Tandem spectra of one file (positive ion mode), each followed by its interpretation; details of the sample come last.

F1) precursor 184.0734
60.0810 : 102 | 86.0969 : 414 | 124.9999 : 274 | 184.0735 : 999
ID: Ion formula C5H15NO4P+; adduct and structure open. RT = 9.2 min Collision energy 30.
Assigned peaks: 60.0810 = C3H10N+ | 86.0969 = C5H12N+ (H3PO4 lost) | 124.9999 = C2H6O4P+ (C3H9N lost) | 184.0735 = C5H15NO4P+ (precursor)

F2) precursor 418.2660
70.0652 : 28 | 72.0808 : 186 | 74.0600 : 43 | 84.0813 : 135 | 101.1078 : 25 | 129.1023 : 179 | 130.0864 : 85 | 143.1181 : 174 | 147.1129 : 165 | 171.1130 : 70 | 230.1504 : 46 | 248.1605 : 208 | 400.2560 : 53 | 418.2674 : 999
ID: Ion C18H36N5O6+, likely [M+H]+ of C18H35N5O6; structure open. RT = 9.2 min Collision energy 30.
Possible structures for C18H35N5O6 [M+H]+ (probability): 0.12 CC(N)C(=O)NC(C(=O)NC(C(=O)NC(CCCCN)C(=O)O)C(C)O)C(C)C (in silico) | 0.88 other
Assigned peaks: 70.0652 = C4H8N+ | 72.0808 = C4H10N+ | 74.0600 = C3H8NO+ | 84.0813 = C5H10N+ | 101.1078 = C5H13N2+ | 129.1023 = C6H13N2O+ | 130.0864 = C6H12NO2+ | 143.1181 = C7H15N2O+ | 147.1129 = C6H15N2O2+ | 171.1130 = C8H15N2O2+ | 230.1504 = C10H20N3O3+ | 248.1605 = C10H22N3O4+ | 400.2560 = C18H34N5O5+ (H2O lost) | 418.2674 = C18H36N5O6+ (precursor)

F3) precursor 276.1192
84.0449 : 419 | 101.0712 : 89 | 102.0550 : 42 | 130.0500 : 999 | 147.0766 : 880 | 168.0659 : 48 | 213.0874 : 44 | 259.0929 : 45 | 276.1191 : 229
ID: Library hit: gamma-Glutamylglutamine; C10H17N3O6; [M+H]+; N=C(O)CCC(N=C(O)CCC(N)C(=O)O)C(=O)O. Ambiguous: Glu-Gln (NC(=O)CCC(NC(=O)C(N)CCC(=O)O)C(=O)O) fits too. RT = 9.2 min Collision energy 30.
Assigned peaks: 84.0449 = C4H6NO+ | 101.0712 = C4H9N2O+ | 102.0550 = C4H8NO2+ | 130.0500 = C5H8NO3+ | 147.0766 = C5H11N2O3+ | 168.0659 = C8H10NO3+ | 213.0874 = C9H13N2O4+ (CH5NO2 lost) | 259.0929 = C10H15N2O6+ (NH3 lost) | 276.1191 = C10H18N3O6+ (precursor)

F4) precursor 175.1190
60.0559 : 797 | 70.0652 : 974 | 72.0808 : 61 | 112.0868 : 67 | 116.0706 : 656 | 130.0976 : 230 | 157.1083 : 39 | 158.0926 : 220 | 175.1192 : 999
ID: Level 2: Arginine | C6H14N4O2 | [M+H]+ | N=C(N)NCCCC(N)C(=O)O. RT = 9.2 min Collision energy 30.
Assigned peaks: 70.0652 = C4H8N+ | 72.0808 = C4H10N+ | 112.0868 = C5H10N3+ (CH5NO2 lost) | 116.0706 = C5H10NO2+ (piece *CCCC(N)C(=O)O) | 130.0976 = C5H12N3O+ (CH3NO lost) | 157.1083 = C6H13N4O+ (H2O lost) | 158.0926 = C6H12N3O2+ (NH3 lost) | 175.1192 = C6H15N4O2+ (precursor)

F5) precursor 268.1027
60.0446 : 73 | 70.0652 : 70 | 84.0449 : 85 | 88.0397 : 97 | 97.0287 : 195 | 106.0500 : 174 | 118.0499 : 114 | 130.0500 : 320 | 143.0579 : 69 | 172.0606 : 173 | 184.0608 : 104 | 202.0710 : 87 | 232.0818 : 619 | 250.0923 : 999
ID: Ion C9H18NO8+, likely [M+H]+ of C9H17NO8; structure open. RT = 9.2 min Collision energy 30.
Possible structures for C9H17NO8 [M+H]+ (probability): 0.10 N-(1-Deoxy-1-fructosyl)serine, O=C(O)C(CO)NCC1(O)OC(CO)C(O)C1O | 0.90 other
Assigned peaks: 60.0446 = C2H6NO+ | 70.0652 = C4H8N+ | 84.0449 = C4H6NO+ | 88.0397 = C3H6NO2+ | 97.0287 = C5H5O2+ | 106.0500 = C3H8NO3+ | 118.0499 = C4H8NO3+ | 130.0500 = C5H8NO3+ | 172.0606 = C7H10NO4+ (C2H8O4 lost) | 184.0608 = C8H10NO4+ (CH8O4 lost) | 202.0710 = C8H12NO5+ (CH6O3 lost) | 232.0818 = C9H14NO6+ (2 H2O lost) | 250.0923 = C9H16NO7+ (H2O lost)

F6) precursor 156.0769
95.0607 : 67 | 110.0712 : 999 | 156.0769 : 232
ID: [M+H]+ of C6H9N3O2: histidine, NC(Cc1c[nH]cn1)C(=O)O. RT = 9.3 min Collision energy 30.
Possible structures for C6H9N3O2 [M+H]+ (probability): 0.91 histidine, NC(Cc1c[nH]cn1)C(=O)O | 0.09 other
Assigned peaks: 95.0607 = C5H7N2+ (CH3NO2 lost) | 110.0712 = C5H8N3+ histidine immonium | 156.0769 = C6H10N3O2+ (precursor)

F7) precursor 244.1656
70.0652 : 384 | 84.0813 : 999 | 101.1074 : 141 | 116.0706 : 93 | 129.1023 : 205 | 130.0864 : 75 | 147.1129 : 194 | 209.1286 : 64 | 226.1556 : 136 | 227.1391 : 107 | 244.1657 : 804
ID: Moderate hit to Lysylproline, NCCCCC(N)C(=O)N1CCCC1C(=O)O; C11H21N3O3 as [M+H]+. The formula is firmer than the structure. RT = 9.3 min Collision energy 30.
Assigned peaks: 70.0652 = C4H8N+ | 84.0813 = C5H10N+ | 101.1074 = C5H13N2+ | 116.0706 = C5H10NO2+ | 129.1023 = C6H13N2O+ | 130.0864 = C6H12NO2+ | 147.1129 = C6H15N2O2+ (C5H7NO lost) | 209.1286 = C11H17N2O2+ (H2O + NH3 lost) | 226.1556 = C11H20N3O2+ (H2O lost) | 227.1391 = C11H19N2O3+ (NH3 lost) | 244.1657 = C11H22N3O3+ (precursor)

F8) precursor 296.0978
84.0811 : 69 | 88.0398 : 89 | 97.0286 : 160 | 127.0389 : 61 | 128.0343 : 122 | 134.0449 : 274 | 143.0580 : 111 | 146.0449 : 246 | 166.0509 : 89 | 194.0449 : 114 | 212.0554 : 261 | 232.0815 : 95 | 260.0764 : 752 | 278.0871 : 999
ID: Ion C10H18NO9+, likely [M+H]+ of C10H17NO9; structure open. RT = 9.3 min Collision energy 30.
Possible structures for C10H17NO9 [M+H]+ (probability): 0.27 O=C(O)CC(NCC(=O)C(O)C(O)C(O)CO)C(=O)O | 0.06 O=C(O)CC(NCC1(O)OC(CO)C(O)C1O)C(=O)O | 0.67 other
Assigned peaks: 84.0811 = C5H10N+ | 88.0398 = C3H6NO2+ | 97.0286 = C5H5O2+ | 127.0389 = C6H7O3+ | 128.0343 = C5H6NO3+ | 134.0449 = C4H8NO4+ | 146.0449 = C5H8NO4+ | 166.0509 = C8H8NO3+ | 194.0449 = C9H8NO4+ | 212.0554 = C9H10NO5+ (CH8O4 lost) | 232.0815 = C9H14NO6+ (CH2O2 + H2O lost) | 260.0764 = C10H14NO7+ (2 H2O lost) | 278.0871 = C10H16NO8+ (H2O lost)

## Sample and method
MS platform: Thermo Q Exactive HF hybrid Orbitrap
Study design: Mice of the genetically resistant CBA/J strain were switched for two days to a free L-amino acid diet, a casein diet or vivarium chow, without infection. Small intestinal content metabolomics asks how dietary amino acids change the gut metabolome that supports Salmonella Typhimurium colonization.
Run type: pooled QC
Run details: material: Feces; chromatography: HILIC; XBridge BEH Amide (100 x 2.1mm,2.5um)
Title: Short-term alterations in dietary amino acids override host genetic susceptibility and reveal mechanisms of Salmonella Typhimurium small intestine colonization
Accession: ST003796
